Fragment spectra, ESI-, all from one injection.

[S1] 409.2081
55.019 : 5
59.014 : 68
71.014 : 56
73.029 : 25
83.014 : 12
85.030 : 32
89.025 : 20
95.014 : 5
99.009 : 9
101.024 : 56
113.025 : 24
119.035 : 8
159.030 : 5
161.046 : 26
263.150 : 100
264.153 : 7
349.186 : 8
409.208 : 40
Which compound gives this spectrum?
The ion is C18H33O10-. Collision energy 27.5.
Assigned peaks: 409.208: precursor; 263.150: C12H23O6-; 161.046: C6H9O5-; 159.030: C6H7O5-; 119.035: C4H7O4-; 113.025: C5H5O3-; 101.024: C4H5O3-; 99.009: C4H3O3-; 95.014: C5H3O2-; 89.025: C3H5O3-; 85.030: C4H5O2-; 83.014: C4H3O2-; 73.029: C3H5O2-; 71.014: C3H3O2-; 59.014: C2H3O2-; 55.019: C3H3O-

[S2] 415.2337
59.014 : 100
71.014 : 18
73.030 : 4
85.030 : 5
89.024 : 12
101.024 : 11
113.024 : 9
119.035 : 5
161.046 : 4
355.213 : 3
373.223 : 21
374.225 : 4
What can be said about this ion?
The ion is C21H35O8-. Collision energy 27.5.
Assigned peaks: 161.046: C6H9O5-; 119.035: C4H7O4-; 113.024: C5H5O3-; 101.024: C4H5O3-; 89.024: C3H5O3-; 85.030: C4H5O2-; 73.030: C3H5O2-; 71.014: C3H3O2-; 59.014: C2H3O2-

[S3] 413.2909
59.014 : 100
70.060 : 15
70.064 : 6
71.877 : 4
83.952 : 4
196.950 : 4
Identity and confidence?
Likely formula C23H42O6 ([M-H]-, ion C23H41O6-). Collision energy 27.5.
Assigned peaks: 59.014: C2H3O2-

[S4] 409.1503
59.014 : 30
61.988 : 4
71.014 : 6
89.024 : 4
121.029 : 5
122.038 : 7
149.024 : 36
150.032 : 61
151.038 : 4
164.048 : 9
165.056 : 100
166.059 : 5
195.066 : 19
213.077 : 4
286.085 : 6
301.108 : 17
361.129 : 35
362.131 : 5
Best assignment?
Likely formula C20H26O9 ([M-H]-, ion C20H25O9-). Collision energy 27.5.
Assigned peaks: 361.129: C19H21O7- (CH4O2 lost); 301.108: C17H17O5-; 213.077: C10H13O5-; 195.066: C10H11O4-; 165.056: C9H9O3-; 150.032: C8H6O3-•; 149.024: C8H5O3-; 121.029: C7H5O2-; 71.014: C3H3O2-; 59.014: C2H3O2-
Chance of each structure for C20H26O9 [M-H]-: COc1cc(C(O)C(CO)Oc2ccc(C(O)C(O)CO)cc2OC)ccc1O, p=0.49; something else, p=0.51

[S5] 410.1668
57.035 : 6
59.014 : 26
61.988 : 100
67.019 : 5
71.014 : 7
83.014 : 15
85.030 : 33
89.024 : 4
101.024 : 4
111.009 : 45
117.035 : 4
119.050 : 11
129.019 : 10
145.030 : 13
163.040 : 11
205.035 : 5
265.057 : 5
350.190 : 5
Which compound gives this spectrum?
Formula only (level 4): ion C16H28NO11-; adduct uncertain. Collision energy 27.5.
Assigned peaks: 265.057: C9H13O9-; 163.040: C9H7O3-; 145.030: C9H5O2-; 129.019: C5H5O4-; 119.050: C8H7O-; 111.009: C5H3O3-; 101.024: C4H5O3-; 85.030: C4H5O2-; 83.014: C4H3O2-; 71.014: C3H3O2-; 67.019: C4H3O-; 59.014: C2H3O2-; 57.035: C3H5O-

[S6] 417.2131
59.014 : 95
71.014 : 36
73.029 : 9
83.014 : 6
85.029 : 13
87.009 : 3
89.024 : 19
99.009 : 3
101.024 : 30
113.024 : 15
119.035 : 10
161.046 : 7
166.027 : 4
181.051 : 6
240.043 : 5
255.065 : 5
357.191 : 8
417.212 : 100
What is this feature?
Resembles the [M-H]- spectrum of Geranyl 6-O-alpha-L-arabinofuranosyl-beta-D-glucopyranoside (CC(C)=CCCC(C)=CCOC1OC(COC2OC(CO)C(O)C2O)C(O)C(O)C1O, m/z 447.2236); the precursor differs by -CH2O. (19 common, 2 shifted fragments) That gives C20H34O9 ([M-H]-). The formula is firmer than the structure. Collision energy 27.5.
Assigned peaks: 417.212: precursor; 181.051: C9H9O4-; 161.046: C6H9O5-; 119.035: C4H7O4-; 113.024: C5H5O3-; 101.024: C4H5O3-; 99.009: C4H3O3-; 89.024: C3H5O3-; 87.009: C3H3O3-; 85.029: C4H5O2-; 83.014: C4H3O2-; 73.029: C3H5O2-; 71.014: C3H3O2-; 59.014: C2H3O2-

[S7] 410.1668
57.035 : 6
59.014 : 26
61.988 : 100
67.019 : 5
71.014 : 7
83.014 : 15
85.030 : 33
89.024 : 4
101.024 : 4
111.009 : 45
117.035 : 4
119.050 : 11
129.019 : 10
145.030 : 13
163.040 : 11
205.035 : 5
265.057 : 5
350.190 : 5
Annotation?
Precursor ion composition C16H28NO11-; no structure assigned. Collision energy 27.5.
Assigned peaks: 265.057: C9H13O9-; 163.040: C9H7O3-; 145.030: C9H5O2-; 129.019: C5H5O4-; 119.050: C8H7O-; 111.009: C5H3O3-; 101.024: C4H5O3-; 85.030: C4H5O2-; 83.014: C4H3O2-; 71.014: C3H3O2-; 67.019: C4H3O-; 59.014: C2H3O2-; 57.035: C3H5O-

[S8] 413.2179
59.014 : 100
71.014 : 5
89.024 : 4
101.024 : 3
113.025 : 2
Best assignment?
Likely formula C21H34O8 ([M-H]-, ion C21H33O8-). Collision energy 27.5.
Assigned peaks: 89.024: C3H5O3-; 71.014: C3H3O2-; 59.014: C2H3O2-
Chance of each structure for C21H34O8 [M-H]-: CC(=O)OC1C(OC(C)CCC2C(C)=CC(=O)CC2(C)C)OC(CO)C(O)C1O (in silico), p=0.10; something else, p=0.90

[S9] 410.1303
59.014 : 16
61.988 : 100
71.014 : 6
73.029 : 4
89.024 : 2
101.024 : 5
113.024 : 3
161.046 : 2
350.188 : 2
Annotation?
Formula only (level 4): ion C15H24NO12-; adduct uncertain. Collision energy 27.5.
Assigned peaks: 101.024: C4H5O3-; 71.014: C3H3O2-; 59.014: C2H3O2-

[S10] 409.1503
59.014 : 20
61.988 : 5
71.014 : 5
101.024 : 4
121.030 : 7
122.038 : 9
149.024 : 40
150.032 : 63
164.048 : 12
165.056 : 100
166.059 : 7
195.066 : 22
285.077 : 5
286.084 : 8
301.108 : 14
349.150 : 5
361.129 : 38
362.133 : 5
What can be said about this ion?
Likely formula C20H26O9 ([M-H]-, ion C20H25O9-). Collision energy 27.5.
Assigned peaks: 195.066: C10H11O4-; 165.056: C9H9O3-; 164.048: C9H8O3-•; 150.032: C8H6O3-•; 149.024: C8H5O3-; 121.030: C7H5O2-; 101.024: C4H5O3-; 71.014: C3H3O2-; 59.014: C2H3O2-
Chance of each structure for C20H26O9 [M-H]-: COc1cc(C(O)C(CO)Oc2ccc(C(O)C(O)CO)cc2OC)ccc1O, p=0.49; something else, p=0.51

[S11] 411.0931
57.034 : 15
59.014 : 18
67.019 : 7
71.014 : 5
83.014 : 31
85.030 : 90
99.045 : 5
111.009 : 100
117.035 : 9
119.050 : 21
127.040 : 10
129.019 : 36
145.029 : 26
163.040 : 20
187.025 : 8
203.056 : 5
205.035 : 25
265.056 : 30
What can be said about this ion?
The ion is C18H19O11-. Collision energy 27.5.
Assigned peaks: 265.056: C9H13O9-; 205.035: C7H9O7-; 203.056: C8H11O6-; 187.025: C7H7O6-; 163.040: C9H7O3-; 145.029: C9H5O2-; 129.019: C5H5O4-; 127.040: C6H7O3-; 119.050: C8H7O-; 117.035: C8H5O-; 111.009: C5H3O3-; 99.045: C5H7O2-; 85.030: C4H5O2-; 83.014: C4H3O2-; 71.014: C3H3O2-; 67.019: C4H3O-; 59.014: C2H3O2-; 57.034: C3H5O-

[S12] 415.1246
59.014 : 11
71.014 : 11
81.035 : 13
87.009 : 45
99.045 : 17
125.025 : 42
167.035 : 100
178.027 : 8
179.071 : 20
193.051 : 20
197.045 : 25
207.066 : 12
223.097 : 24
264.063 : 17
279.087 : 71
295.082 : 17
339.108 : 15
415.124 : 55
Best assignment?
The ion is C18H23O11-. Collision energy 27.5.
Assigned peaks: 415.124: precursor; 279.087: C14H15O6-; 223.097: C12H15O4-; 197.045: C9H9O5-; 193.051: C10H9O4-; 179.071: C10H11O3-; 167.035: C8H7O4-; 125.025: C6H5O3-; 99.045: C5H7O2-; 87.009: C3H3O3-; 81.035: C5H5O-; 71.014: C3H3O2-; 59.014: C2H3O2-

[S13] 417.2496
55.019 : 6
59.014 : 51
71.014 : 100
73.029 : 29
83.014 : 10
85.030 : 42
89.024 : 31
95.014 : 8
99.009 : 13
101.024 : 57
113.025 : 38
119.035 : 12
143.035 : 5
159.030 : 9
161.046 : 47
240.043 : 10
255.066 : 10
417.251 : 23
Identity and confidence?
Likely formula C21H38O8 ([M-H]-, ion C21H37O8-). Collision energy 27.5.
Assigned peaks: 417.251: precursor; 161.046: C6H9O5-; 159.030: C6H7O5-; 143.035: C6H7O4-; 119.035: C4H7O4-; 113.025: C5H5O3-; 101.024: C4H5O3-; 99.009: C4H3O3-; 95.014: C5H3O2-; 89.024: C3H5O3-; 85.030: C4H5O2-; 83.014: C4H3O2-; 73.029: C3H5O2-; 71.014: C3H3O2-; 59.014: C2H3O2-; 55.019: C3H3O-

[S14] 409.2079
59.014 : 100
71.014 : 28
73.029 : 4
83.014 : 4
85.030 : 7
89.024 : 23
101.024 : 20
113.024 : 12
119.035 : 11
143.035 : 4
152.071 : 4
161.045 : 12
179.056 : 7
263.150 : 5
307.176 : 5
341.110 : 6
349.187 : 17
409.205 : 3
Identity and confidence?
The ion is C18H33O10-. Collision energy 27.5.
Assigned peaks: 409.205: precursor; 179.056: C6H11O6-; 161.045: C6H9O5-; 119.035: C4H7O4-; 113.024: C5H5O3-; 101.024: C4H5O3-; 89.024: C3H5O3-; 85.030: C4H5O2-; 73.029: C3H5O2-; 71.014: C3H3O2-; 59.014: C2H3O2-

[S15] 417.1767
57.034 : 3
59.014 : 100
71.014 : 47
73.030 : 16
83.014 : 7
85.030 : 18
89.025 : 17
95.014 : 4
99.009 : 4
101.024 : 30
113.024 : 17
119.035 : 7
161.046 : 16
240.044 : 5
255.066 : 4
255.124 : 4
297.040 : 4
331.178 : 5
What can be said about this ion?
The ion is C19H29O10-. Collision energy 27.5.
Assigned peaks: 331.178: C16H27O7- (C3H2O3 lost); 161.046: C6H9O5-; 119.035: C4H7O4-; 113.024: C5H5O3-; 101.024: C4H5O3-; 89.025: C3H5O3-; 85.030: C4H5O2-; 83.014: C4H3O2-; 73.030: C3H5O2-; 71.014: C3H3O2-; 59.014: C2H3O2-

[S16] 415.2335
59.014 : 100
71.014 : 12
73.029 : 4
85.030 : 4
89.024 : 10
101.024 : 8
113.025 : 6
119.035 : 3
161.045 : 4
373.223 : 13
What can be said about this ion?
The ion is C21H35O8-. Collision energy 27.5.
Assigned peaks: 373.223: C19H33O7- (C2H2O lost); 161.045: C6H9O5-; 113.025: C5H5O3-; 101.024: C4H5O3-; 89.024: C3H5O3-; 71.014: C3H3O2-; 59.014: C2H3O2-

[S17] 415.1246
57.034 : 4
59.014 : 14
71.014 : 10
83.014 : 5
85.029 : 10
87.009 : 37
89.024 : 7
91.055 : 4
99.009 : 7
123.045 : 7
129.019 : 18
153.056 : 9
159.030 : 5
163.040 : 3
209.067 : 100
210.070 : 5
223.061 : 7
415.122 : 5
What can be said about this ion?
Likely formula C18H24O11 ([M-H]-, ion C18H23O11-). Collision energy 27.5.
Assigned peaks: 415.122: precursor; 223.061: C11H11O5-; 209.067: C7H13O7-; 159.030: C6H7O5-; 153.056: C8H9O3-; 129.019: C5H5O4-; 123.045: C7H7O2-; 99.009: C4H3O3-; 91.055: C7H7-; 89.024: C3H5O3-; 87.009: C3H3O3-; 85.029: C4H5O2-; 83.014: C4H3O2-; 71.014: C3H3O2-; 59.014: C2H3O2-; 57.034: C3H5O-

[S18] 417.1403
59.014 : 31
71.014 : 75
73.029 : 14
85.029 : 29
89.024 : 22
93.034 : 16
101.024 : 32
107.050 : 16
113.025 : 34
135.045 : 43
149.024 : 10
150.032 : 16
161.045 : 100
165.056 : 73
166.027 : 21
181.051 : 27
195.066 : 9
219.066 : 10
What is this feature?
Likely formula C18H26O11 ([M-H]-, ion C18H25O11-). Collision energy 27.5.
Assigned peaks: 219.066: C12H11O4-; 195.066: C10H11O4-; 181.051: C9H9O4-; 166.027: C8H6O4-•; 165.056: C9H9O3-; 161.045: C6H9O5-; 150.032: C8H6O3-•; 149.024: C8H5O3-; 135.045: C8H7O2-; 113.025: C5H5O3-; 107.050: C7H7O-; 101.024: C4H5O3-; 93.034: C6H5O-; 89.024: C3H5O3-; 85.029: C4H5O2-; 73.029: C3H5O2-; 71.014: C3H3O2-; 59.014: C2H3O2-

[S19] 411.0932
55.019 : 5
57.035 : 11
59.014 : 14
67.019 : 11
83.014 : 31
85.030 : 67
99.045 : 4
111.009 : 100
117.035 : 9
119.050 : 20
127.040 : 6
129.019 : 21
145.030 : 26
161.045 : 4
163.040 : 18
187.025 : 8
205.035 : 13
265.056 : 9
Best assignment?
Likely formula C18H20O11 ([M-H]-, ion C18H19O11-). Collision energy 27.5.
Assigned peaks: 205.035: C7H9O7-; 187.025: C7H7O6-; 163.040: C9H7O3-; 145.030: C9H5O2-; 129.019: C5H5O4-; 127.040: C6H7O3-; 119.050: C8H7O-; 117.035: C8H5O-; 111.009: C5H3O3-; 99.045: C5H7O2-; 85.030: C4H5O2-; 83.014: C4H3O2-; 67.019: C4H3O-; 59.014: C2H3O2-; 57.035: C3H5O-; 55.019: C3H3O-

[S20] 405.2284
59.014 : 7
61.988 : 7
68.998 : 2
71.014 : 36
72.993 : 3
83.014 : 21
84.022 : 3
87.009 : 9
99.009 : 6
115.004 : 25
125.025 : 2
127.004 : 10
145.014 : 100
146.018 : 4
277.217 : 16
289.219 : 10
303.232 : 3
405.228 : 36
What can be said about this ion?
Best ion formula, uncertain: C23H33O6-. Collision energy 27.5.
Assigned peaks: 405.228: precursor; 289.219: C19H29O2-; 277.217: C18H29O2-; 145.014: C5H5O5-; 127.004: C5H3O4-; 115.004: C4H3O4-; 99.009: C4H3O3-; 87.009: C3H3O3-; 83.014: C4H3O2-; 71.014: C3H3O2-; 59.014: C2H3O2-

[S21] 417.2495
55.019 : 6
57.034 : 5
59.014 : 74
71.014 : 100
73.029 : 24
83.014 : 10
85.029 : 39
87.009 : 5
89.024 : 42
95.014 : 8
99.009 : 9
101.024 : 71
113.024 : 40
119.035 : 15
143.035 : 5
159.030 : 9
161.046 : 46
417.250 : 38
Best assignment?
The ion is C21H37O8-. Likely class: Prenol lipids. Collision energy 27.5.
Assigned peaks: 417.250: precursor; 161.046: C6H9O5-; 159.030: C6H7O5-; 143.035: C6H7O4-; 119.035: C4H7O4-; 113.024: C5H5O3-; 101.024: C4H5O3-; 99.009: C4H3O3-; 95.014: C5H3O2-; 89.024: C3H5O3-; 87.009: C3H3O3-; 85.029: C4H5O2-; 83.014: C4H3O2-; 73.029: C3H5O2-; 71.014: C3H3O2-; 59.014: C2H3O2-; 57.034: C3H5O-; 55.019: C3H3O-

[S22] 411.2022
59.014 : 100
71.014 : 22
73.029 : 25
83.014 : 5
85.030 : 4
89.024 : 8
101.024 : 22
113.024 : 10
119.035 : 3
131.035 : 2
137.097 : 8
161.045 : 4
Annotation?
Likely formula C21H32O8 ([M-H]-, ion C21H31O8-). Collision energy 27.5.
Assigned peaks: 137.097: C9H13O-; 113.024: C5H5O3-; 101.024: C4H5O3-; 89.024: C3H5O3-; 85.030: C4H5O2-; 83.014: C4H3O2-; 73.029: C3H5O2-; 71.014: C3H3O2-; 59.014: C2H3O2-
Chance of each structure for C21H32O8 [M-H]-: CC(=O)OCC1OC(OC(C)C=CC2C(C)=CC(=O)CC2(C)C)C(O)C(O)C1O, p=0.29; CC(=O)OC1C(OC(C)C=CC2C(C)=CC(=O)CC2(C)C)OC(CO)C(O)C1O (in silico), p=0.03; something else, p=0.68

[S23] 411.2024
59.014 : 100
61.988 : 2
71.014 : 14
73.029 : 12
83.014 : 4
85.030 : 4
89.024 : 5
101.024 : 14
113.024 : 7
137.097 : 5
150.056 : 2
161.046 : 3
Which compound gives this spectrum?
Likely formula C21H32O8 ([M-H]-, ion C21H31O8-). Collision energy 27.5.
Assigned peaks: 137.097: C9H13O-; 113.024: C5H5O3-; 101.024: C4H5O3-; 89.024: C3H5O3-; 83.014: C4H3O2-; 73.029: C3H5O2-; 71.014: C3H3O2-; 59.014: C2H3O2-
Chance of each structure for C21H32O8 [M-H]-: CC(=O)OCC1OC(OC(C)C=CC2C(C)=CC(=O)CC2(C)C)C(O)C(O)C1O, p=0.29; CC(=O)OC1C(OC(C)C=CC2C(C)=CC(=O)CC2(C)C)OC(CO)C(O)C1O (in silico), p=0.03; something else, p=0.68

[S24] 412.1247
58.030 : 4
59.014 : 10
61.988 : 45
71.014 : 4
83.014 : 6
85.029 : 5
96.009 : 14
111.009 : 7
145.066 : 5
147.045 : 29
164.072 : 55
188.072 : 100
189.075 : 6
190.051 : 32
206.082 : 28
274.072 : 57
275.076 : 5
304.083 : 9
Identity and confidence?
The ion is C18H22NO10-. Collision energy 27.5.
Assigned peaks: 304.083: C15H14NO6-; 274.072: C14H12NO5-; 206.082: C11H12NO3-; 190.051: C10H8NO3-; 188.072: C11H10NO2-; 164.072: C9H10NO2-; 147.045: C9H7O2-; 145.066: C10H9O-; 111.009: C5H3O3-; 96.009: C4H2NO2-; 85.029: C4H5O2-; 83.014: C4H3O2-; 71.014: C3H3O2-; 59.014: C2H3O2-; 58.030: C2H4NO-

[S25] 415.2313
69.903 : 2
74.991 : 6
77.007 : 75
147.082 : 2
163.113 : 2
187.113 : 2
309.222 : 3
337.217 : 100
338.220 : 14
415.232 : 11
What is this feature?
The ion is C25H35O3S-. Collision energy 27.5.
Assigned peaks: 415.232: precursor; 337.217: C23H29O2- (C2H6OS lost); 77.007: C2H5OS-; 74.991: C2H3OS-

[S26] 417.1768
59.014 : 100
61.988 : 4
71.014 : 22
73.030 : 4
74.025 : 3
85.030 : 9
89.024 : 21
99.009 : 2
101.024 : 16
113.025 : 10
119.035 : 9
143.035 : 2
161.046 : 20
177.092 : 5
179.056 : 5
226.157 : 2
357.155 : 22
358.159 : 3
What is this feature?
The ion is C19H29O10-. Collision energy 27.5.
Assigned peaks: 357.155: C17H25O8- (C2H4O2 lost); 179.056: C6H11O6-; 177.092: C11H13O2-; 161.046: C6H9O5-; 119.035: C4H7O4-; 113.025: C5H5O3-; 101.024: C4H5O3-; 89.024: C3H5O3-; 85.030: C4H5O2-; 73.030: C3H5O2-; 71.014: C3H3O2-; 59.014: C2H3O2-

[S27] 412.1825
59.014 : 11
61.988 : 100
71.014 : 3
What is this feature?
Formula only (level 4): ion C16H30NO11-; adduct uncertain. Collision energy 27.5.
Assigned peaks: 59.014: C2H3O2-

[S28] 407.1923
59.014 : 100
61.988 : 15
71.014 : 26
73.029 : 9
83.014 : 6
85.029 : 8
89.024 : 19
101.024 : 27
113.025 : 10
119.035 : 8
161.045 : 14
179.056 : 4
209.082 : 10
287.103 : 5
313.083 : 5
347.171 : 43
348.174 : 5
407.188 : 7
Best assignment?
The ion is C18H31O10-. Collision energy 27.5.
Assigned peaks: 347.171: C16H27O8- (C2H4O2 lost); 209.082: C11H13O4-; 179.056: C6H11O6-; 161.045: C6H9O5-; 119.035: C4H7O4-; 113.025: C5H5O3-; 101.024: C4H5O3-; 89.024: C3H5O3-; 85.029: C4H5O2-; 83.014: C4H3O2-; 73.029: C3H5O2-; 71.014: C3H3O2-; 59.014: C2H3O2-

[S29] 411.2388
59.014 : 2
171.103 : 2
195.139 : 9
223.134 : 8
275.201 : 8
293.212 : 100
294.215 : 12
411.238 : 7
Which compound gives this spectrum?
Likely formula C22H36O7 ([M-H]-, ion C22H35O7-). Likely class: Fatty Acyls. Collision energy 27.5.
Assigned peaks: 411.238: precursor; 293.212: C18H29O3-; 223.134: C13H19O3-; 195.139: C12H19O2-

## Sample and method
Study organism: Arundina graminifolia
Mass spectrometer: Q Exactive
Title: Reference metabolome of Arundina graminifolia, several tissues, redundant spectra removed
